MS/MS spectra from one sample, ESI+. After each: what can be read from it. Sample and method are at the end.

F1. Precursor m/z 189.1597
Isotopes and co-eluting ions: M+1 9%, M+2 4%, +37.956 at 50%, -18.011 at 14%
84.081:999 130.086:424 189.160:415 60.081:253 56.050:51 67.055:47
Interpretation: C9H20N2O2, seen as [M+H]+. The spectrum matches Nepsilon,nepsilon,nepsilon-trimethyllysine, C[N+](C)(C)CCCCC(N)C(=O)[O-] (MSI level 2). tR 3.0 min. CE 57.
Annotated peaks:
  189.160 C9H21N2O2+ precursor
  130.086 C6H12NO2+ (C3H9N lost)
  84.081 C5H10N+
  67.055 C5H7+
  60.081 C3H10N+ protonated trimethylamine
  56.050 C3H6N+

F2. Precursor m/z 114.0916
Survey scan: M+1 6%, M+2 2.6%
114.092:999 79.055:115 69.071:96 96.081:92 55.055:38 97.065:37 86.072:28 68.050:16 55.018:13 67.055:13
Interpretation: Ion formula C6H12NO+; adduct and structure open. tR 3.0 min. CE 57.
Annotated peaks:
  114.092 C6H12NO+ precursor
  97.065 C6H9O+ (NH3 lost)
  96.081 C6H10N+ (H2O lost)
  79.055 C6H7+ (H2O + NH3 lost)
  69.071 C5H9+ (CH3NO lost)
  68.050 C4H6N+ (C2H6O lost)
  67.055 C5H7+ (CH5NO lost)
  55.055 C4H7+ (C2H5NO lost)
  55.018 C3H3O+ (C3H9N lost)

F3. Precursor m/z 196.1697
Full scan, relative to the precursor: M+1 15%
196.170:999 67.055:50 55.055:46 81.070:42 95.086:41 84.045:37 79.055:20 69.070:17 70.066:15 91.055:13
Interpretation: Likely formula C12H21NO ([M+H]+, ion C12H22NO+). tR 3.0 min. CE 57.
Candidates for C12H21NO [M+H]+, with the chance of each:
  5-[(E)-oct-1-enyl]pyrrolidin-2-one, CCCCCCC=CC1CCC(=O)N1 (16%)
  none of these (84%)
Annotated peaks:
  196.170 C12H22NO+ precursor
  95.086 C7H11+
  91.055 C7H7+
  84.045 C4H6NO+
  81.070 C6H9+
  79.055 C6H7+
  70.066 C4H8N+
  69.070 C5H9+
  67.055 C5H7+
  55.055 C4H7+

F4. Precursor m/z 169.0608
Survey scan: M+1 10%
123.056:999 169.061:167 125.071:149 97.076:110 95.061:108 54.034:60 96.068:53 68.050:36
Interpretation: Likely formula C7H8N2O3 ([M+H]+, ion C7H9N2O3+). tR 3.0 min. CE 57.
Candidates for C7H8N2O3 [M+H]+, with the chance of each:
  3-(1-methylimidazol-4-yl)-2-oxopropanoic acid, Cn1cnc(CC(=O)C(=O)O)c1 (31%)
  none of these (69%)
Annotated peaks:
  169.061 C7H9N2O3+ precursor
  125.071 C6H9N2O+ (CO2 lost)
  123.056 C6H7N2O+ (CH2O2 lost)
  97.076 C5H9N2+ (C2O3 lost)
  95.061 C5H7N2+ (C2H2O3 lost)
  54.034 C3H4N+

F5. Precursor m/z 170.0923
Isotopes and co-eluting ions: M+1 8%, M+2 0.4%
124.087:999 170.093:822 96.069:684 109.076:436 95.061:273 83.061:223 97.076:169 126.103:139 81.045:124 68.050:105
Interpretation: Neutral formula C7H11N3O2 ([M+H]+); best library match 1-Methyl-L-histidine, SMILES n1(C)cnc(CC(N)C(=O)O)c1. The spectrum does not separate it from 3-methylhistidine (Cn1cncc1CC(N)C(=O)O). tR 3.0 min. CE 57.
Annotated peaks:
  170.093 C7H12N3O2+ precursor
  126.103 C6H12N3+ (CO2 lost)
  124.087 C6H10N3+ (CH2O2 lost)
  109.076 C6H9N2+ (CH3NO2 lost)
  97.076 C5H9N2+ (C2H3NO2 lost)
  95.061 C5H7N2+ (C2H5NO2 lost)
  83.061 C4H7N2+ (C3H5NO2 lost)
  81.045 C4H5N2+ (C3H7NO2 lost)
  68.050 C4H6N+

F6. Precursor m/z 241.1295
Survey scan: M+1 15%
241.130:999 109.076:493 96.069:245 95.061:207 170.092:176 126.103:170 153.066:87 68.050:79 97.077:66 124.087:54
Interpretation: Level 2: Anserine | C10H16N4O3 | [M+H]+ | Cn1cncc1CC(N=C(O)CCN)C(=O)O. tR 3.0 min. CE 57.
Annotated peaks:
  241.130 C10H17N4O3+ precursor
  170.092 C7H12N3O2+ (C3H5NO lost)
  153.066 C7H9N2O2+ (C3H8N2O lost)
  126.103 C6H12N3+
  124.087 C6H10N3+
  109.076 C6H9N2+
  97.077 C5H9N2+
  95.061 C5H7N2+
  68.050 C4H6N+

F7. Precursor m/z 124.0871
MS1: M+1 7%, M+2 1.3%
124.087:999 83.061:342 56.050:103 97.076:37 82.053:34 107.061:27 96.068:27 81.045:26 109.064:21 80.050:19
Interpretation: Ion formula C6H10N3+; adduct and structure open. Possibly formed in the source. tR 3.0 min. CE 57.
Annotated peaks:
  124.087 C6H10N3+ precursor
  107.061 C6H7N2+ (NH3 lost)
  97.076 C5H9N2+ (HCN lost)
  83.061 C4H7N2+ (C2H3N lost)
  81.045 C4H5N2+ (C2H5N lost)
  80.050 C5H6N+ (CH4N2 lost)
  56.050 C3H6N+ (C3H4N2 lost)

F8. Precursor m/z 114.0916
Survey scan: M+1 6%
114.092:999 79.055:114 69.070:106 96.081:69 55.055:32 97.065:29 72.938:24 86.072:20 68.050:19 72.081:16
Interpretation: Ion formula C6H12NO+; adduct and structure open. tR 3.0 min. CE 57.
Annotated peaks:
  114.092 C6H12NO+ precursor
  97.065 C6H9O+ (NH3 lost)
  96.081 C6H10N+ (H2O lost)
  79.055 C6H7+ (H2O + NH3 lost)
  72.081 C4H10N+ (C2H2O lost)
  69.070 C5H9+ (CH3NO lost)
  68.050 C4H6N+ (C2H6O lost)
  55.055 C4H7+ (C2H5NO lost)

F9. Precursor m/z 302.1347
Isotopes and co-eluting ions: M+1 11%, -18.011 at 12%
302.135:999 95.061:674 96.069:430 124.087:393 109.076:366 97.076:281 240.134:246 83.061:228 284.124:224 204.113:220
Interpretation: Likely formula C12H19N3O6 ([M+H]+, ion C12H20N3O6+). tR 3.1 min. CE 57.
Candidates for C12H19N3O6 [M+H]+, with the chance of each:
  O=C(O)C(Cc1c[nH]cn1)NCC1(O)CC(O)C(CO)O1 (in silico) (10%)
  Cn1cncc1CC(NC1OC(CO)C(O)C1O)C(=O)O (in silico) (7%)
  none of these (83%)
Annotated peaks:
  302.135 C12H20N3O6+ precursor
  284.124 C12H18N3O5+ (H2O lost)
  240.134 C11H18N3O3+ (CH2O3 lost)
  204.113 C11H14N3O+ (CH6O5 lost)
  124.087 C6H10N3+
  109.076 C6H9N2+
  97.076 C5H9N2+
  95.061 C5H7N2+
  83.061 C4H7N2+

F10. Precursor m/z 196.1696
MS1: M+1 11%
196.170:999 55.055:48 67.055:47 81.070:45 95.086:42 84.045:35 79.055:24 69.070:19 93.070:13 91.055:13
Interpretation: Likely formula C12H21NO ([M+H]+, ion C12H22NO+). tR 3.1 min. CE 57.
Candidates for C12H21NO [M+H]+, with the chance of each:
  5-[(E)-oct-1-enyl]pyrrolidin-2-one, CCCCCCC=CC1CCC(=O)N1 (17%)
  none of these (83%)
Annotated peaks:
  196.170 C12H22NO+ precursor
  95.086 C7H11+
  93.070 C7H9+
  91.055 C7H7+
  84.045 C4H6NO+
  81.070 C6H9+
  79.055 C6H7+
  69.070 C5H9+
  67.055 C5H7+
  55.055 C4H7+

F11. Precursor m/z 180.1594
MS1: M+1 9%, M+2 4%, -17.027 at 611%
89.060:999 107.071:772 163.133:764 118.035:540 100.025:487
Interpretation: Ion formula C8H22NO3+; adduct and structure open. tR 3.1 min. CE 57.
Annotated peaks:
  163.133 C8H19O3+ (NH3 lost)
  107.071 C4H11O3+ (C4H11N lost)
  89.060 C4H9O2+ (C4H13NO lost)

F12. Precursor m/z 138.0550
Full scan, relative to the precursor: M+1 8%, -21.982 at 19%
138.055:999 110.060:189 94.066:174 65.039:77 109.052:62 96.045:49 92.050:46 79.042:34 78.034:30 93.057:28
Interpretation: Ion formula C7H8NO2+; adduct and structure open. tR 3.1 min. CE 57.
Annotated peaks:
  138.055 C7H8NO2+ precursor
  110.060 C6H8NO+ (CO lost)
  109.052 C6H7NO+•
  96.045 C5H6NO+ (C2H2O lost)
  94.066 C6H8N+ (CO2 lost)
  93.057 C6H7N+•
  92.050 C6H6N+ (CH2O2 lost)
  79.042 C5H5N+•
  78.034 C5H4N+ (C2H4O2 lost)
  65.039 C5H5+ (C2H3NO2 lost)

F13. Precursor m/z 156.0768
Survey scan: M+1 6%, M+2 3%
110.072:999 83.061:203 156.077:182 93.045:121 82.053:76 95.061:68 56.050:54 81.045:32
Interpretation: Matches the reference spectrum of histidine. Formula C6H9N3O2, ion [M+H]+, structure NC(Cc1cnc[nH]1)C(=O)O. tR 3.1 min. CE 57.
Annotated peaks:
  156.077 C6H10N3O2+ precursor
  110.072 C5H8N3+ histidine immonium
  95.061 C5H7N2+ (CH3NO2 lost)
  93.045 C5H5N2+ (CH5NO2 lost)
  83.061 C4H7N2+ (C2H3NO2 lost)
  81.045 C4H5N2+ (C2H5NO2 lost)
  56.050 C3H6N+

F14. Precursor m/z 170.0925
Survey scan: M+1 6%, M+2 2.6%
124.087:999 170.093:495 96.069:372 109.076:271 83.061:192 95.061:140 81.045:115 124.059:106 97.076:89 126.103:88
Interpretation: [M+H]+ of 1-Methyl-L-histidine (C7H11N3O2); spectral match. Cn1cnc(CC(N)C(=O)O)c1 The spectrum does not separate it from 3-methylhistidine (Cn1cncc1CC(N)C(=O)O). tR 3.1 min. CE 57.
Annotated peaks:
  170.093 C7H12N3O2+ precursor
  126.103 C6H12N3+ (CO2 lost)
  124.087 C6H10N3+ (CH2O2 lost)
  109.076 C6H9N2+ (CH3NO2 lost)
  97.076 C5H9N2+ (C2H3NO2 lost)
  95.061 C5H7N2+ (C2H5NO2 lost)
  83.061 C4H7N2+ (C3H5NO2 lost)

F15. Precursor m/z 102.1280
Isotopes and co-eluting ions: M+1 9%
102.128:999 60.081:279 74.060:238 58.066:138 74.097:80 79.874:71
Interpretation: Ion formula C6H16N+; adduct and structure open. tR 3.1 min. CE 57.
Annotated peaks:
  102.128 C6H16N+ precursor
  74.097 C4H12N+ (C2H4 lost)
  60.081 C3H10N+ (C3H6 lost)
  58.066 C3H8N+ (C3H8 lost)

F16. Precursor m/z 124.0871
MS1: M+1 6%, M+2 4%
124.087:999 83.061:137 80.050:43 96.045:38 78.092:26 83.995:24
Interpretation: Ion formula C6H10N3+; adduct and structure open. Possibly formed in the source. tR 3.1 min. CE 57.
Annotated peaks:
  124.087 C6H10N3+ precursor
  83.061 C4H7N2+ (C2H3N lost)
  80.050 C5H6N+ (CH4N2 lost)

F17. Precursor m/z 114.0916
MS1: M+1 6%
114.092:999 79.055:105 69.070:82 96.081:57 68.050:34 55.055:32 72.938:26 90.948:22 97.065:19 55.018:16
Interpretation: Ion formula C6H12NO+; adduct and structure open. tR 3.1 min. CE 57.
Annotated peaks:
  114.092 C6H12NO+ precursor
  97.065 C6H9O+ (NH3 lost)
  96.081 C6H10N+ (H2O lost)
  79.055 C6H7+ (H2O + NH3 lost)
  69.070 C5H9+ (CH3NO lost)
  68.050 C4H6N+ (C2H6O lost)
  55.055 C4H7+ (C2H5NO lost)
  55.018 C3H3O+ (C3H9N lost)

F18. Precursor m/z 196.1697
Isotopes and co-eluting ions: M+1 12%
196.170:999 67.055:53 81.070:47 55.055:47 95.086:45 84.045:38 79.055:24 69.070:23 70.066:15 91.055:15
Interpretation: Likely formula C12H21NO ([M+H]+, ion C12H22NO+). tR 3.1 min. CE 57.
Candidates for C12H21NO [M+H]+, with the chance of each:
  5-[(E)-oct-1-enyl]pyrrolidin-2-one, CCCCCCC=CC1CCC(=O)N1 (16%)
  none of these (84%)
Annotated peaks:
  196.170 C12H22NO+ precursor
  95.086 C7H11+
  91.055 C7H7+
  84.045 C4H6NO+
  81.070 C6H9+
  79.055 C6H7+
  70.066 C4H8N+
  69.070 C5H9+
  67.055 C5H7+
  55.055 C4H7+

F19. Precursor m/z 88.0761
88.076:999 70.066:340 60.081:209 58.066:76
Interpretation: Ion formula C4H10NO+; adduct and structure open. tR 3.1 min. CE 57.
Candidates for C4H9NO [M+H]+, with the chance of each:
  1-ethylaziridin-2-ol, CCN1CC1O (7%)
  2-(1-Aziridinyl)ethanol, OCCN1CC1 (7%)
  (1-methylaziridin-2-yl)methanol, CN1CC1CO (5%)
  N-methyl-N-prop-2-enylhydroxylamine, C=CCN(C)O (3%)
  none of these (78%)
Annotated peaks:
  88.076 C4H10NO+ precursor
  70.066 C4H8N+ (H2O lost)
  60.081 C3H10N+ (CO lost)
  58.066 C3H8N+ (CH2O lost)

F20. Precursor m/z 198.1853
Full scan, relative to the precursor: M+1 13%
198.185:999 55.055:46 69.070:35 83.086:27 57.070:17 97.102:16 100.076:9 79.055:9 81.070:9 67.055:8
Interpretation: [M+H]+, C12H23NO, O=C1CCCCCCCCCCCN1, Azacyclotridecan-2-one [level 2] Ambiguous: N-Octyl-2-pyrrolidone (CCCCCCCCN1CCCC1=O) fits too. tR 3.1 min. CE 57.
Annotated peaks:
  198.185 C12H24NO+ precursor
  100.076 C5H10NO+ (C7H14 lost)
  97.102 C7H13+
  83.086 C6H11+
  81.070 C6H9+
  79.055 C6H7+
  69.070 C5H9+
  67.055 C5H7+
  57.070 C4H9+
  55.055 C4H7+

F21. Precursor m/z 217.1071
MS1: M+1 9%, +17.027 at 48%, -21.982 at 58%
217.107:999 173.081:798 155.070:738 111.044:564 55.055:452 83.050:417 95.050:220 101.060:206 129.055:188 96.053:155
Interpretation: Likely formula C10H16O5 ([M+H]+, ion C10H17O5+). tR 3.1 min. CE 57.
Candidates, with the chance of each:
  Lactone G (AA-DEG), O=C1CCCCC(=O)OCCOCCO1 as [M+H]+ (30%)
  bis(2-hydroxyethyl) hexanedioate, O=C(CCCCC(=O)OCCO)OCCO as [M+H-H2O]+ (17%)
  none of these (53%)
Annotated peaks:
  217.107 C10H17O5+ precursor
  173.081 C8H13O4+ (C2H4O lost)
  155.070 C8H11O3+ (C2H6O2 lost)
  129.055 C6H9O3+ (C4H8O2 lost)
  111.044 C6H7O2+
  101.060 C5H9O2+
  95.050 C6H7O+
  83.050 C5H7O+
  55.055 C4H7+

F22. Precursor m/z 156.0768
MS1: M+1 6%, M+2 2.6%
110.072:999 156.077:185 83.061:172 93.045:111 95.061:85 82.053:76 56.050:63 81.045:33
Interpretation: C6H9N3O2, seen as [M+H]+. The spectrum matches histidine, NC(Cc1cnc[nH]1)C(=O)O (MSI level 2). tR 3.1 min. CE 57.
Annotated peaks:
  156.077 C6H10N3O2+ precursor
  110.072 C5H8N3+ histidine immonium
  95.061 C5H7N2+ (CH3NO2 lost)
  93.045 C5H5N2+ (CH5NO2 lost)
  83.061 C4H7N2+ (C2H3NO2 lost)
  81.045 C4H5N2+ (C2H5NO2 lost)
  56.050 C3H6N+

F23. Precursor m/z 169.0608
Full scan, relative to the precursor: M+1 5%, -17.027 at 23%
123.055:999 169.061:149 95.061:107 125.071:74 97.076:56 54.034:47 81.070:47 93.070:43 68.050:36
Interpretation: Likely formula C7H8N2O3 ([M+H]+, ion C7H9N2O3+). tR 3.1 min. CE 57.
Candidates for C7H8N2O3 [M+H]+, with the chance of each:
  3-(1-methylimidazol-4-yl)-2-oxopropanoic acid, Cn1cnc(CC(=O)C(=O)O)c1 (31%)
  none of these (69%)
Annotated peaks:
  169.061 C7H9N2O3+ precursor
  125.071 C6H9N2O+ (CO2 lost)
  123.055 C6H7N2O+ (CH2O2 lost)
  97.076 C5H9N2+ (C2O3 lost)
  95.061 C5H7N2+ (C2H2O3 lost)
  81.070 C6H9+ (CN2O3 lost)
  54.034 C3H4N+

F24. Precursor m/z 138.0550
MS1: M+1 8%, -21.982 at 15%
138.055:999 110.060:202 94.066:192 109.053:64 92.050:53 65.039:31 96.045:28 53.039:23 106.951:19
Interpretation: Ion formula C7H8NO2+; adduct and structure open. tR 3.1 min. CE 57.
Annotated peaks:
  138.055 C7H8NO2+ precursor
  110.060 C6H8NO+ (CO lost)
  109.053 C6H7NO+•
  96.045 C5H6NO+ (C2H2O lost)
  94.066 C6H8N+ (CO2 lost)
  92.050 C6H6N+ (CH2O2 lost)
  65.039 C5H5+ (C2H3NO2 lost)
  53.039 C4H5+ (C3H3NO2 lost)

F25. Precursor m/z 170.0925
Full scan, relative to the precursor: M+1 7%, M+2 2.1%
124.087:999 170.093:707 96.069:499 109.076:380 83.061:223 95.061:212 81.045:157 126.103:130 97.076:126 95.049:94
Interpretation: C7H11N3O2, [M+H]+: 1-Methyl-L-histidine or an isomer (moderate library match). Cn1cnc(CC(N)C(=O)O)c1 Could also be alpha-Methylhistidine (CC(N)(Cc1c[nH]cn1)C(=O)O). tR 3.2 min. CE 57.
Annotated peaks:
  170.093 C7H12N3O2+ precursor
  126.103 C6H12N3+ (CO2 lost)
  124.087 C6H10N3+ (CH2O2 lost)
  109.076 C6H9N2+ (CH3NO2 lost)
  97.076 C5H9N2+ (C2H3NO2 lost)
  95.061 C5H7N2+ (C2H5NO2 lost)
  83.061 C4H7N2+ (C3H5NO2 lost)

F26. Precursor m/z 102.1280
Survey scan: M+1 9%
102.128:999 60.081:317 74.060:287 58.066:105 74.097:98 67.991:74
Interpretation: Ion formula C6H16N+; adduct and structure open. tR 3.2 min. CE 57.
Annotated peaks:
  102.128 C6H16N+ precursor
  74.097 C4H12N+ (C2H4 lost)
  60.081 C3H10N+ (C3H6 lost)
  58.066 C3H8N+ (C3H8 lost)

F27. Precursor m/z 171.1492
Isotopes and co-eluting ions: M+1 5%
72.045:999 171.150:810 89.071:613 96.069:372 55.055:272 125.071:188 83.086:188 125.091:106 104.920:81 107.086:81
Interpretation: Likely formula C9H18N2O ([M+H]+, ion C9H19N2O+). tR 3.2 min. CE 57.
Candidates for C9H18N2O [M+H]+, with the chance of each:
  3-Cyclohexyl-1,1-dimethylurea, CN(C)C(=O)NC1CCCCC1 (50%)
  none of these (50%)
Annotated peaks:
  171.150 C9H19N2O+ precursor
  107.086 C8H11+ (CH8N2O lost)
  89.071 C3H9N2O+ (C6H10 lost)
  83.086 C6H11+ (C3H8N2O lost)
  72.045 C3H6NO+ (C6H13N lost)
  55.055 C4H7+

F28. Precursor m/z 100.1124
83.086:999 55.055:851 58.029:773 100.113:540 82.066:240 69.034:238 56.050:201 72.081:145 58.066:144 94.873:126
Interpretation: Neutral formula C6H13N ([M+H]+); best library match Cyclohexylamine, SMILES NC1CCCCC1. Isomers are not excluded. tR 3.2 min. CE 57.
Annotated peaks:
  100.113 C6H14N+ precursor
  83.086 C6H11+ (NH3 lost)
  55.055 C4H7+ (C2H7N lost)

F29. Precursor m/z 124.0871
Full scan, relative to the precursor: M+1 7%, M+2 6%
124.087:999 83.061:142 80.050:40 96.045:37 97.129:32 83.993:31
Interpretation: Ion formula C6H10N3+; adduct and structure open. Possibly formed in the source. tR 3.2 min. CE 57.
Annotated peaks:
  124.087 C6H10N3+ precursor
  83.061 C4H7N2+ (C2H3N lost)
  80.050 C5H6N+ (CH4N2 lost)

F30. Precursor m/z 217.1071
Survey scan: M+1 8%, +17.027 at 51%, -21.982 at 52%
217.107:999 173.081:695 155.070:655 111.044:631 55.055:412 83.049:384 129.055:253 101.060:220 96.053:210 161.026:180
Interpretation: Likely formula C10H16O5 ([M+H]+, ion C10H17O5+). tR 3.2 min. CE 57.
Candidates, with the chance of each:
  Lactone G (AA-DEG), O=C1CCCCC(=O)OCCOCCO1 as [M+H]+ (30%)
  bis(2-hydroxyethyl) hexanedioate, O=C(CCCCC(=O)OCCO)OCCO as [M+H-H2O]+ (17%)
  none of these (53%)
Annotated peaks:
  217.107 C10H17O5+ precursor
  173.081 C8H13O4+ (C2H4O lost)
  155.070 C8H11O3+ (C2H6O2 lost)
  129.055 C6H9O3+ (C4H8O2 lost)
  111.044 C6H7O2+
  101.060 C5H9O2+
  83.049 C5H7O+
  55.055 C4H7+

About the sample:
Instrument: Thermo Q Exactive HF hybrid Orbitrap
Preparation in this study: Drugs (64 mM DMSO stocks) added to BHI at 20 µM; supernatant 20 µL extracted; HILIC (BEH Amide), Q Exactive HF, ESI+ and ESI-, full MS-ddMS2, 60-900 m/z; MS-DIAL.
Medium: Brain Heart Infusion
Material: bacterial growth medium
Run type: medium control
Run details: chromatography: HILIC; ACQUITY UPLC BEH Amide (150 x 2.1mm,1.7um)
Project: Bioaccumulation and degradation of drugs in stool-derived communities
